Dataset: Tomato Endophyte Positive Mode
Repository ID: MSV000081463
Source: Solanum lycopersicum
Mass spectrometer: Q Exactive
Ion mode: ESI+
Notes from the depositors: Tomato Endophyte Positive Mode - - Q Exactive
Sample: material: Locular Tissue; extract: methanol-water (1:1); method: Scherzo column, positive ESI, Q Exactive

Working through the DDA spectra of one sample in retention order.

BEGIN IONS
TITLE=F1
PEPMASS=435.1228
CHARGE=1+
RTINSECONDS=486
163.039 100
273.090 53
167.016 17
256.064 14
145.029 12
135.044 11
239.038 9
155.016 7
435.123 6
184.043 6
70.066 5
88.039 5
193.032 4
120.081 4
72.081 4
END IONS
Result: C20H23N2O7S+; most likely C20H22N2O7S as [M+H]+. No structure assigned.
Annotated peaks: 70.066 C4H8N+; 72.081 C4H10N+; 88.039 C3H6NO2+; 120.081 C8H10N+; 135.044 C8H7O2+; 145.029 C9H5O2+; 155.016 C7H7O2S+; 163.039 C9H7O3+; 167.016 C8H7O2S+; 184.043 C8H10NO2S+; 193.032 C10H9O2S+; 239.038 C11H11O4S+; 256.064 C11H14NO4S+; 435.123 C20H23N2O7S+ (precursor)

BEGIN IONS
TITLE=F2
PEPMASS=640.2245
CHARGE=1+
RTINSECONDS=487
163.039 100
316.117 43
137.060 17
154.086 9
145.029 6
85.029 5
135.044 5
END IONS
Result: C29H38NO15+; most likely C29H37NO15 as [M+H]+. No structure assigned. Class: Organooxygen compounds.
Annotated peaks: 85.029 C4H5O2+; 135.044 C8H7O2+; 137.060 C8H9O2+; 145.029 C9H5O2+; 154.086 C8H12NO2+; 163.039 C9H7O3+; 316.117 C17H18NO5+

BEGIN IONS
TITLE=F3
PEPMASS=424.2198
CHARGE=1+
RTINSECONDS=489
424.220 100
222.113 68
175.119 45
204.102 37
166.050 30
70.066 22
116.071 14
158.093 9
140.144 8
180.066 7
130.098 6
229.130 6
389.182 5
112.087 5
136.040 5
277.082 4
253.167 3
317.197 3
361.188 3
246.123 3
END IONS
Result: The ion is C19H30N5O6+. Class: Carboxylic acids and derivatives.
Annotated peaks: 70.066 C4H8N+; 112.087 C5H10N3+; 116.071 C5H10NO2+; 130.098 C5H12N3O+; 136.040 C7H6NO2+; 140.144 C9H18N+; 158.093 C6H12N3O2+; 166.050 C8H8NO3+; 175.119 C6H15N4O2+; 180.066 C9H10NO3+; 204.102 C12H14NO2+; 222.113 C12H16NO3+; 229.130 C9H17N4O3+; 246.123 C13H16N3O2+; 253.167 C12H21N4O2+; 277.082 C13H13N2O5+; 361.188 C18H25N4O4+ (loss of CH5NO2); 389.182 C19H25N4O5+ (loss of H2O + NH3); 424.220 C19H30N5O6+ (precursor)

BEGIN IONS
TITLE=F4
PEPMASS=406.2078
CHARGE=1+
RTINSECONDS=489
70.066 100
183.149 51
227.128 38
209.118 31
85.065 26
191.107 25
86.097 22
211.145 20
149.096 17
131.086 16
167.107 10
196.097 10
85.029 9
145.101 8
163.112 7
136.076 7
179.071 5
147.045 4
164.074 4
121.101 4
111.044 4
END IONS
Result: The ion is C18H32NO9+.
Annotated peaks: 85.029 C4H5O2+; 85.065 C5H9O+; 111.044 C6H7O2+; 121.101 C9H13+; 131.086 C10H11+; 145.101 C11H13+; 147.045 C9H7O2+; 149.096 C10H13O+; 163.112 C11H15O+; 167.107 C10H15O2+; 179.071 C10H11O3+; 191.107 C12H15O2+; 196.097 C10H14NO3+; 209.118 C12H17O3+; 227.128 C12H19O4+

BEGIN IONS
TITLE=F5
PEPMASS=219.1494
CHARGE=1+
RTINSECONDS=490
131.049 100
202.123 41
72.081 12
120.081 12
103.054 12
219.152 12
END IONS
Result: The ion is C13H19N2O+. Class: Cinnamic acids and derivatives. Possibly formed in the source.
Annotated peaks: 72.081 C4H10N+; 103.054 C8H7+; 120.081 C8H10N+ (loss of C5H9NO); 131.049 C9H7O+ (loss of C4H12N2); 202.123 C13H16NO+ (loss of NH3); 219.152 C13H19N2O+ (precursor)
